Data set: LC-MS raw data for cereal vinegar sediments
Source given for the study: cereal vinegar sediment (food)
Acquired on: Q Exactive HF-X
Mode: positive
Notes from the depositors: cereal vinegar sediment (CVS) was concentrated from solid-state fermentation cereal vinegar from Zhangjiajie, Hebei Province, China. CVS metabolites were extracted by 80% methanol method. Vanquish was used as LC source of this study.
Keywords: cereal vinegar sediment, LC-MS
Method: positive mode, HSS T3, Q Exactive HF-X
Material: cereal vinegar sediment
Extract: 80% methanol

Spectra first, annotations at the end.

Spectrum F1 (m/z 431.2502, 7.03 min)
86.0972	100	C5H12N+
70.0660	28	C4H8N+
185.1656	18	C10H21N2O+
157.1342	17	C8H17N2O+
72.0816	17	C4H10N+
84.0816	12	C5H10N+
213.1608	11	C11H21N2O2+
130.0868	11	C6H12NO2+
185.1292	11	C9H17N2O2+
116.0711	10	C5H10NO2+
187.1082	9	C8H15N2O3+
142.0871	9	C7H12NO2+
247.1302	8	C10H19N2O5+
201.1242	7	C9H17N2O3+
110.0719	7	C5H8N3+
159.1136	7	C7H15N2O2+
229.1194	7	C10H17N2O4+
219.1346	5	C9H19N2O4+
197.1653	5	C11H21N2O+
272.1975	5	C13H26N3O3+
84.0450	5	C4H6NO+
178.0863	4	C10H12NO2+
413.1354	4
97.0289	4	C5H5O2+
81.0340	4
226.1186	4
413.1838	4
156.0772	3
275.1096	3
213.1237	3
341.1508	3
85.0290	3
195.1128	3
102.0557	3
199.1808	3
87.1003	3
Spectrum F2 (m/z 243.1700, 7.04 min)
197.1288	100	C10H17N2O2+ (loss of C2H6O)
86.0971	62	C5H12N+
129.0663	34	C5H9N2O2+
225.1242	20
98.0607	20	C5H8NO+
84.0451	19	C4H6NO+
126.0555	16	C6H8NO2+
81.0342	8	C5H5O+
144.1023	7	C7H14NO2+ (loss of C5H9NO)
70.0659	6	C4H8N+
169.1338	5	C9H17N2O+ (loss of C3H6O2)
111.0921	5	C6H11N2+
69.0706	4
130.0867	4
198.1317	4
72.0815	4
149.0600	3
61.0344	3
146.0840	3
133.0323	3
102.0557	2
84.0815	2
141.0661	2
243.1711	2	C12H23N2O3+ precursor
198.0955	2
132.1020	2
114.0919	2
215.1380	1
197.1635	1
121.0654	1
61.0384	1
215.1223	1
141.0914	1
147.0921	1
98.0972	1
83.0499	1
Spectrum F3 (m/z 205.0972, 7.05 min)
205.0979	100	C11H13N2O2+ precursor
120.0812	98	C8H10N+ (loss of C3H3NO2)
177.1029	33	C10H13N2O+ (loss of CO)
132.0812	17	C9H10N+ (loss of C2H3NO2)
121.0653	13	C8H9O+ (loss of C3H4N2O)
131.0496	8	C9H7O+ (loss of C2H6N2O)
160.0761	8	C10H10NO+ (loss of CH3NO)
148.0761	7	C9H10NO+ (loss of C2H3NO)
85.0292	6	C4H5O2+
187.0877	4	C11H11N2O+ (loss of H2O)
97.0291	4	C5H5O2+
91.0550	4
109.0290	4
127.0395	3
93.0706	3
72.0815	3
69.0343	3
114.0431	3
81.0342	3
188.0712	3
82.0295	2
177.0556	2
103.0549	1
99.0443	1
149.0599	1
95.0133	1
159.0928	1
Spectrum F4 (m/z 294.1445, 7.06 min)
294.1461	100	C14H20N3O4+ precursor
276.1352	53	C14H18N3O3+ (loss of H2O)
147.0921	27	C9H11N2+
165.1028	20	C9H13N2O+
96.0450	10	C5H6NO+
264.1347	5	C13H18N3O3+ (loss of CH2O)
248.1406	3	C13H18N3O2+ (loss of CH2O2)
116.0711	3	C5H10NO2+
248.1132	3
136.0761	3	C8H10NO+
130.0503	3	C5H8NO3+
72.0815	2	C4H10N+
230.1297	2
118.0869	2
86.0972	2
70.0658	1
149.1080	1
277.1403	1
84.0453	1
220.1174	1
154.1227	1
247.1075	1
234.0772	1
113.0601	1
136.1001	1
277.1177	1
258.1128	1
81.0340	1
98.0606	1
128.0712	1
248.1758	1
249.1603	1
135.0924	1
84.0814	1
137.1084	1
83.0498	1
Spectrum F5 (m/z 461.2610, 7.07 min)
86.0972	100	C5H12N+
70.0660	35	C4H8N+
173.1291	29	C8H17N2O2+
201.1240	25	C9H17N2O3+
261.1451	18	C11H21N2O5+
110.0718	16	C5H8N3+
72.0816	16	C4H10N+
148.0608	13	C5H10NO4+
130.0868	11	C6H12NO2+
215.1400	10	C10H19N2O3+
116.0714	9	C5H10NO2+
187.1445	9	C9H19N2O2+
373.1399	9
443.1865	8
105.0704	7	C8H9+
221.1291	7	C12H17N2O2+
102.0555	7	C4H8NO2+
84.0813	7	C5H10N+
213.1243	7	C10H17N2O3+
197.1287	7	C10H17N2O2+
136.0397	6	C7H6NO2+
84.0450	6	C4H6NO+
187.1082	6	C8H15N2O3+
81.0341	6	C5H5O+
185.1293	6	C9H17N2O2+
136.0760	6	C8H10NO+
377.1714	6
130.0502	5	C5H8NO3+
97.0286	5	C5H5O2+
132.0662	5	C5H10NO3+
383.1598	5
85.0291	5	C4H5O2+
144.1023	5	C7H14NO2+
111.0448	4	C6H7O2+
156.0772	4	C6H10N3O2+
243.1346	4
Spectrum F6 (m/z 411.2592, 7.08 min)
197.1289	100	C10H17N2O2+
72.0816	39	C4H10N+
169.1338	32	C9H17N2O+
70.0660	20	C4H8N+
116.0712	17	C5H10NO2+
296.1980	14	C15H26N3O3+
264.1790	6
312.1927	6	C15H26N3O4+ (loss of C5H9NO)
86.0972	6	C5H12N+
215.1398	6	C10H19N2O3+
156.0775	4
96.0450	4
252.1433	3
110.0719	3
168.1388	3
102.0555	2
236.1771	2
310.1865	2
263.1764	2
251.1405	2
268.2029	2
126.0555	2
55.0550	2
187.0715	2
198.1321	1
84.0450	1
81.0340	1
170.0455	1
213.1245	1
130.0501	1
168.0664	1
282.1815	1
157.0805	1
147.0443	1
196.9790	1
Spectrum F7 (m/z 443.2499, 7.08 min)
211.1449	100	C11H19N2O2+
229.1191	96	C10H17N2O4+
86.0972	91	C5H12N+
70.0659	81	C4H8N+
183.1499	76	C10H19N2O+
128.0711	56	C6H10NO2+
72.0816	41	C4H10N+
330.2034	38	C15H28N3O5+
116.0713	34	C5H10NO2+
201.1239	29	C9H17N2O3+
227.1398	27	C11H19N2O3+
215.1397	23	C10H19N2O3+
255.1348	13	C12H19N2O4+
110.0719	11	C5H8N3+
233.1507	10	C10H21N2O4+
312.1913	9
84.0818	8	C5H10N+
84.0452	7	C4H6NO+
102.0558	7	C4H8NO2+
173.0947	6
197.1291	6	C10H17N2O2+
148.0611	6	C5H10NO4+
111.0450	5	C6H7O2+
126.0557	5	C6H8NO2+
177.0557	5	C10H9O3+
98.0609	5	C5H8NO+
136.0765	4	C8H10NO+
156.0778	4	C6H10N3O2+
130.0868	4	C6H12NO2+
227.0831	4	C13H11N2O2+
81.0344	4	C5H5O+
97.0289	4	C5H5O2+
217.1184	4
169.1348	4
154.0870	4
120.0813	3
Spectrum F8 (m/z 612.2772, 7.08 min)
253.1302	100
70.0660	92	C4H8N+
235.1199	78	C11H15N4O2+
156.0773	65	C6H10N3O2+
120.0813	43	C8H10N+
110.0719	24	C5H8N3+
612.2854	21	C29H38N7O8+ precursor
207.1248	15	C10H15N4O+
116.0712	5	C5H10NO2+
594.2715	4
314.1498	3
566.2770	3
342.1445	3
166.0623	3
86.0972	3
138.0665	3
191.1293	3
400.2009	2
84.0452	2
72.0816	2
70.0342	2
360.1582	1
217.1349	1
253.1032	1
332.1630	1
84.0817	1
102.0557	1
382.1919	1
213.1253	1
245.1312	1
162.1048	1
195.0778	1
235.0961	1
Spectrum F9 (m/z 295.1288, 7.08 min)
96.0451	100	C5H6NO+
277.1160	48
116.0712	34	C5H10NO2+
72.0816	20	C4H10N+
136.0762	20	C8H10NO+
118.0869	17	C5H12NO2+
247.1084	14	C13H15N2O3+ (loss of CH4O2)
154.1232	11	C9H16NO+
231.1141	10	C13H15N2O2+ (loss of CH2O2 + H2O)
259.1084	8	C14H15N2O3+ (loss of 2 H2O)
249.1611	7
86.0972	7	C5H12N+
163.0397	6	C9H7O3+
70.0660	6	C4H8N+
165.1029	6	C9H13N2O+
98.0607	6	C5H8NO+
57.0708	5	C4H9+
148.0958	5
83.0499	5	C5H7O+
147.0922	4	C9H11N2+
253.1181	4
120.0813	4	C8H10N+
166.1066	4
249.1201	4
198.1123	3
217.0985	2
55.0551	2
85.0292	2
168.0663	2
182.0825	2
207.0276	2
138.0555	2
241.0986	2
187.0877	2
81.0342	2
267.1360	2
Spectrum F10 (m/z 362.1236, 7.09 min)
166.0504	100	C8H8NO3+
362.1233	73	C18H20NO7+ precursor
70.0660	42	C4H8N+
86.0972	38	C5H12N+
302.1042	34	C16H16NO5+ (loss of C2H4O2)
105.0706	21	C8H9+
344.1574	21
72.0816	21	C4H10N+
344.1070	21
137.0603	20	C8H9O2+
167.0580	19	C8H9NO3+•
299.0925	17	C17H15O5+ (loss of CH5NO2)
116.0712	16	C5H10NO2+
110.0722	15
152.0711	13	C8H10NO2+
316.1621	12
81.0341	10	C5H5O+
192.0654	10
74.0605	9	C3H8NO+
256.0972	8	C15H14NO3+
153.0548	8	C8H9O3+
194.0813	8	C10H12NO3+
235.1195	8
281.0825	7	C17H13O4+ (loss of CH7NO3)
144.1022	7	C7H14NO2+
136.0757	7	C8H10NO+
316.1215	7
84.0449	7	C4H6NO+
126.0549	6	C6H8NO2+
193.0723	6	C7H13O6+
284.0923	6	C16H14NO4+ (loss of C2H6O3)
140.0345	6	C6H6NO3+
320.1129	6
233.0440	6
120.0808	6	C8H10N+
84.0813	6	C5H10N+
Spectrum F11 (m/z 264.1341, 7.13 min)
135.0921	100	C8H11N2+
264.1354	77	C13H18N3O3+ precursor
72.0816	26	C4H10N+
116.0712	5	C5H10NO2+
120.0814	5	C8H10N+
166.0869	5	C9H12NO2+ (loss of C4H6N2O)
121.0847	3
117.0748	2
246.1141	2
136.0961	2
218.0818	2
55.0551	2
70.0659	1
218.1162	1
130.0504	1
246.0788	1
Spectrum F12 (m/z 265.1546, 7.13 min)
72.0816	100	C4H10N+
166.0868	16	C9H12NO2+ (loss of C5H9NO)
120.0813	6	C8H10N+ phenylalanine immonium
55.0551	6	C4H7+
136.0959	5
135.0922	4
219.1501	2	C13H19N2O+ (loss of CH2O2)
138.1282	2
73.0849	2
Spectrum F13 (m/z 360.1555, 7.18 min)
158.0970	100	C11H12N+
245.1293	47	C14H17N2O2+
70.0660	24	C4H8N+
185.0564	23	C7H9N2O4+
185.1079	17	C12H13N2+
213.1240	14	C10H17N2O3+
86.0972	12	C5H12N+
217.1344	11	C13H17N2O+
342.1354	8
168.0813	8	C12H10N+
196.0767	8	C13H10NO+
343.1309	8	C18H19N2O5+ (loss of NH3)
203.0670	8	C7H11N2O5+
72.0816	8	C4H10N+
170.0970	7	C12H12N+
184.0766	7	C12H10NO+
148.0612	5	C5H10NO4+
120.0813	5	C8H10N+
158.1175	5	C8H16NO2+
247.1076	5
298.1460	5
144.0812	4	C10H10N+
170.0607	4	C11H8NO+
156.0810	4	C11H10N+
116.0716	4
317.1163	3
130.0508	3
272.0922	3
227.1195	3
201.1238	3
187.1241	3
128.1074	3
102.0556	3
84.0454	2
261.1449	2
167.0448	2
Spectrum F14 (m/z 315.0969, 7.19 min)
315.0989	100	C16H15N2O5+ precursor
297.0882	33	C16H13N2O4+ (loss of H2O)
269.0930	9	C15H13N2O3+ (loss of CH2O2)
209.0718	6	C13H9N2O+
256.0970	5	C15H14NO3+ (loss of CHNO2)
198.1324	4
86.0972	4
251.0816	3
183.1135	3
90.0556	2	C3H8NO2+
70.0660	2	C4H8N+
197.1295	2
298.0947	2
156.0655	2	C7H10NO3+
81.0342	1	C5H5O+
171.1134	1
72.0815	1
271.1664	1
195.1142	1
297.1516	1
226.0748	1
269.1511	1
97.0290	1
279.1347	1
242.0824	1
297.1834	1
84.0814	1
227.0814	1
279.0767	1
156.1020	1
237.1614	1
87.1006	1
230.0818	1
102.0554	1
237.1243	1
228.1260	1
Spectrum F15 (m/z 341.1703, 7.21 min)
182.0818	100	C9H12NO3+
295.1669	30	C15H23N2O4+ (loss of CH2O2)
341.1700	29	C16H25N2O6+ precursor
86.0972	17	C5H12N+
70.0659	13	C4H8N+
197.1290	12	C10H17N2O2+
116.0712	11	C5H10NO2+
199.1810	9
210.0768	6	C10H12NO4+
323.1641	6
305.1518	6	C16H21N2O4+ (loss of 2 H2O)
111.0447	5	C6H7O2+
198.1125	3
72.0816	3
183.0856	2
245.1131	2
110.0719	2
126.0559	2
97.0292	2
277.1168	2
195.1135	2
112.0397	2
180.1026	2
154.0866	2
177.1021	2
81.0342	2
136.0761	2
244.1290	2
209.1290	2
166.0504	1
138.0915	1
227.1756	1
249.1597	1
84.0449	1
109.0286	1
137.0599	1
Spectrum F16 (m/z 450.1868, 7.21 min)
245.1140	100	C10H17N2O5+
178.0868	81	C10H12NO2+
70.0660	59	C4H8N+
86.0973	9	C5H12N+
116.0712	8	C5H10NO2+
194.0817	7	C10H12NO3+
72.0816	7	C4H10N+
432.1705	5
257.1120	5
275.1395	5	C15H19N2O3+
288.1239	5	C16H18NO4+
110.0717	4	C5H8N3+
307.2038	4
98.0606	4
132.0813	4
270.1133	3
366.2029	3
267.1350	3
126.0556	3
227.1039	3
194.1184	2
207.1140	2
303.1353	2
235.1095	2
102.0557	2
148.0614	2
307.1301	2
156.0778	2
128.0712	2
84.0453	2
154.0872	2
120.0814	2
324.2039	2
81.0342	2
84.0816	2
271.1301	2
Spectrum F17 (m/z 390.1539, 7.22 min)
390.1567	100	C20H24NO7+ precursor
302.1033	85	C16H16NO5+ (loss of C4H8O2)
116.0712	82	C5H10NO2+
284.0926	51	C16H14NO4+
70.0660	50	C4H8N+
86.0972	26	C5H12N+
242.0819	25	C14H12NO3+
372.1472	23	C20H22NO6+ (loss of H2O)
324.2005	18
247.1071	17
260.0922	16	C14H14NO4+
354.1355	13	C20H20NO5+ (loss of 2 H2O)
136.0762	13	C8H10NO+
330.1338	13	C18H20NO5+ (loss of C2H4O2)
84.0452	11	C4H6NO+
241.0728	9
102.0558	9	C4H8NO2+
312.1232	9	C18H18NO4+ (loss of C2H6O3)
72.0816	9	C4H10N+
231.1422	7
303.1077	7
247.1432	6
197.1281	6
81.0342	6	C5H5O+
110.0723	6
179.1184	6
158.1173	6	C8H16NO2+
294.1444	5
196.1080	4
230.1384	4
96.0446	4	C5H6NO+
213.1250	4
101.0713	4
329.1242	4
181.0968	4
87.1002	4
Spectrum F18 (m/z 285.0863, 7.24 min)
285.0878	100	C15H13N2O4+ precursor
267.0772	45	C15H11N2O3+ (loss of H2O)
257.0924	27	C14H13N2O3+ (loss of CO)
127.0509	7	C5H7N2O2+
81.0343	7	C5H5O+
257.1857	7
86.0971	7
225.1242	7
177.1029	5
239.1404	5
267.1359	5
70.0660	4
128.1075	4
144.1023	4
207.1140	4
165.1031	4
195.1132	4
121.0656	3	C8H9O+
249.0667	3	C15H9N2O2+ (loss of 2 H2O)
135.0923	3
154.0865	2
72.0816	2
158.1183	2
126.0919	2
147.0918	2
267.1707	2
237.1607	2
126.0555	2
189.1026	2
213.0332	1
263.1180	1
140.0710	1
239.0816	1
268.0999	1
137.1076	1
268.0775	1

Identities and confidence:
F1 (431.2502): Likely formula C19H34N4O7 ([M+H]+, ion C19H35N4O7+). Likely class: Polypeptides.
F2 (243.1700): Ion formula C12H23N2O3+; adduct and structure open. Likely class: Carboxylic acids and derivatives.
F3 (205.0972): Ion formula C11H13N2O2+; adduct and structure open. Likely class: Carboxylic acids and derivatives. Possibly formed in the source.
F4 (294.1445): Ion formula C14H20N3O4+; adduct and structure open. Likely class: Carboxylic acids and derivatives.
F5 (461.2610): Likely formula C20H36N4O8 ([M+H]+, ion C20H37N4O8+).
F6 (411.2592): Likely formula C20H34N4O5 ([M+H]+, ion C20H35N4O5+). Likely class: Polypeptides.
Candidates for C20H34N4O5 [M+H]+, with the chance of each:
- CC(C)C(N)C(=O)N1CCCC1C(=O)NC(C(=O)N1CCCC1C(=O)O)C(C)C (in silico) (21%)
- Pro-Val-Val-Pro, CC(C)C(NC(=O)C1CCCN1)C(=O)NC(C(=O)N1CCCC1C(=O)O)C(C)C (4%)
- none of these (75%)
F7 (443.2499): Likely formula C20H34N4O7 ([M+H]+, ion C20H35N4O7+).
F8 (612.2772): Likely formula C29H37N7O8 ([M+H]+, ion C29H38N7O8+).
F9 (295.1288): Ion formula C14H19N2O5+; adduct and structure open.
F10 (362.1236): Likely formula C18H19NO7 ([M+H]+, ion C18H20NO7+).
F11 (264.1341): Best ion formula, uncertain: C13H18N3O3+.
F12 (265.1546): [M+H]+ of Valylphenylalanine (C14H20N2O3); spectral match. CC(C)C(N)C(O)=NC(Cc1ccccc1)C(=O)O. Belongs to Carboxylic acids and derivatives.
F13 (360.1555): Best formula C18H21N3O5 as [M+H]+; not identified further.
F14 (315.0969): Best ion formula, uncertain: C16H15N2O5+.
F15 (341.1703): Ion formula C16H25N2O6+; adduct and structure open.
F16 (450.1868): Likely formula C21H27N3O8 ([M+H]+, ion C21H28N3O8+).
F17 (390.1539): Best ion formula, uncertain: C20H24NO7+.
F18 (285.0863): Formula C15H12N2O4 ([M+H]+), rings plus double bonds: 11. No structure assigned.
